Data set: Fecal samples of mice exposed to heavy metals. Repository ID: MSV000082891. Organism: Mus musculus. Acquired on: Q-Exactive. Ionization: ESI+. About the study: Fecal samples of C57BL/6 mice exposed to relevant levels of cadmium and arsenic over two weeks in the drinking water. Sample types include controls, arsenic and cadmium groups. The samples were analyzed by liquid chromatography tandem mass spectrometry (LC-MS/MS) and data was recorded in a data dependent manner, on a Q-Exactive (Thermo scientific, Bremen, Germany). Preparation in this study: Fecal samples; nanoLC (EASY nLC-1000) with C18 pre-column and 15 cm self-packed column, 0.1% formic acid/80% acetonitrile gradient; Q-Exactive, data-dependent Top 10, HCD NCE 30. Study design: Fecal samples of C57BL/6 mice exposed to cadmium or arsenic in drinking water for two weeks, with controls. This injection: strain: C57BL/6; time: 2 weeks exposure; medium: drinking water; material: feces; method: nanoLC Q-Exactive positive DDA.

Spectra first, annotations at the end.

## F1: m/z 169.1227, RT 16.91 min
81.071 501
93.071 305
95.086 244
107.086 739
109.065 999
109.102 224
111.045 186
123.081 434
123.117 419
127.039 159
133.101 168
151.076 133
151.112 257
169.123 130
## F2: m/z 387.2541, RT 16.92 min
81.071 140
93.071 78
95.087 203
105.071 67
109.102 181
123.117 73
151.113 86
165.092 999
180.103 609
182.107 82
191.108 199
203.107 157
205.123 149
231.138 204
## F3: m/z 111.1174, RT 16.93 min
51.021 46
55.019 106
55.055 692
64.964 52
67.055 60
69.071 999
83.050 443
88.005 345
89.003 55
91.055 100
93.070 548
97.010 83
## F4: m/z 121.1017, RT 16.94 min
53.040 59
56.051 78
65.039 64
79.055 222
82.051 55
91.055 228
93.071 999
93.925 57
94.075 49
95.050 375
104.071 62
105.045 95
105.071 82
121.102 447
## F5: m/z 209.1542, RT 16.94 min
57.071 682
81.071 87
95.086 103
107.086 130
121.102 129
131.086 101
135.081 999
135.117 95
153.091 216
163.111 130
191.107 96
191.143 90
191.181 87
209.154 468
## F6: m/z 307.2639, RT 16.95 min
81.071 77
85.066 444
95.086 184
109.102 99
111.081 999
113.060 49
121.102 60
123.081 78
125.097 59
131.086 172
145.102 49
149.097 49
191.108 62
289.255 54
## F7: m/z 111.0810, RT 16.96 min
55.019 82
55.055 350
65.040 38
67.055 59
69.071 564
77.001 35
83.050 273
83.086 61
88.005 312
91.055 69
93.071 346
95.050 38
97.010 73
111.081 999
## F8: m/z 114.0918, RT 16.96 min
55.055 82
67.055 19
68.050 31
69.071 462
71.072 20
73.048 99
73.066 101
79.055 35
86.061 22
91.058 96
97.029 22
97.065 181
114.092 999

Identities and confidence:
F1 (169.1227): Likely formula C10H16O2 ([M+H]+, ion C10H17O2+). Confidence 0.94.
Peaks:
  m/z 81.071 C6H9+
  m/z 93.071 C7H9+
  m/z 95.086 C7H11+
  m/z 107.086 C8H11+
  m/z 109.065 C7H9O+
  m/z 109.102 C8H13+
  m/z 111.045 C6H7O2+
  m/z 123.081 C8H11O+
  m/z 123.117 C9H15+
  m/z 133.101 C10H13+
  m/z 151.112 C10H15O+
  m/z 169.123 C10H17O2+ precursor
Chance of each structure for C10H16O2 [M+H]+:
  diosphenol, CC1=C(O)C(=O)C(C(C)C)CC1 (11%)
  Geranic acid, CC(C)=CCCC(C)=CC(=O)O (5%)
  Massoia lactone, CCCCCC1CC=CC(=O)O1 (4%)
  none of these (80%)
F2 (387.2541): Likely formula C24H34O4 ([M+H]+, ion C24H35O4+). Confidence 0.92.
Peaks:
  m/z 81.071 C6H9+
  m/z 93.071 C7H9+
  m/z 95.087 C7H11+
  m/z 105.071 C8H9+
  m/z 109.102 C8H13+
  m/z 123.117 C9H15+
  m/z 151.113 C10H15O+
  m/z 165.092 C10H13O2+
  m/z 191.108 C12H15O2+
  m/z 203.107 C13H15O2+
  m/z 205.123 C13H17O2+
  m/z 231.138 C15H19O2+
Chance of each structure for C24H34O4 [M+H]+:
  9'-Carboxy-alpha-tocotrienol, CC(=CCCC1(C)CCc2c(C)c(O)c(C)c(C)c2O1)CCC=C(C)C(=O)O (17%)
  CC(=CCCC1(C)CCc2cc(O)cc(C)c2O1)CCC=C(C)CCC(=O)O (4%)
  none of these (79%)
F3 (111.1174): The ion is C8H15+. Confidence 1.00.
Peaks:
  m/z 55.055 C4H7+
  m/z 67.055 C5H7+
  m/z 69.071 C5H9+
F4 (121.1017): The ion is C9H13+. May be an in-source fragment.
Peaks:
  m/z 53.040 C4H5+
  m/z 65.039 C5H5+
  m/z 79.055 C6H7+
  m/z 91.055 C7H7+
  m/z 93.071 C7H9+
  m/z 105.071 C8H9+
  m/z 121.102 C9H13+ precursor
F5 (209.1542): The ion is C13H21O2+. Confidence 1.00.
Peaks:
  m/z 57.071 C4H9+
  m/z 81.071 C6H9+
  m/z 95.086 C7H11+
  m/z 107.086 C8H11+
  m/z 121.102 C9H13+
  m/z 131.086 C10H11+
  m/z 135.081 C9H11O+
  m/z 135.117 C10H15+
  m/z 153.091 C9H13O2+
  m/z 191.143 C13H19O+
  m/z 209.154 C13H21O2+ precursor
F6 (307.2639): The ion is C20H35O2+.
Peaks:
  m/z 81.071 C6H9+
  m/z 85.066 C5H9O+
  m/z 95.086 C7H11+
  m/z 109.102 C8H13+
  m/z 111.081 C7H11O+
  m/z 113.060 C6H9O2+
  m/z 121.102 C9H13+
  m/z 123.081 C8H11O+
  m/z 125.097 C8H13O+
  m/z 131.086 C10H11+
  m/z 145.102 C11H13+
  m/z 149.097 C10H13O+
  m/z 289.255 C20H33O+
F7 (111.0810): The ion is C7H11O+.
Peaks:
  m/z 55.019 C3H3O+
  m/z 55.055 C4H7+
  m/z 65.040 C5H5+
  m/z 67.055 C5H7+
  m/z 69.071 C5H9+
  m/z 83.050 C5H7O+
  m/z 83.086 C6H11+
  m/z 93.071 C7H9+
  m/z 95.050 C6H7O+
  m/z 111.081 C7H11O+ precursor
F8 (114.0918): The ion is C6H12NO+. Confidence 1.00.
Peaks:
  m/z 55.055 C4H7+
  m/z 67.055 C5H7+
  m/z 68.050 C4H6N+
  m/z 69.071 C5H9+
  m/z 73.066 C4H9O+
  m/z 79.055 C6H7+
  m/z 86.061 C4H8NO+
  m/z 97.065 C6H9O+
  m/z 114.092 C6H12NO+ precursor
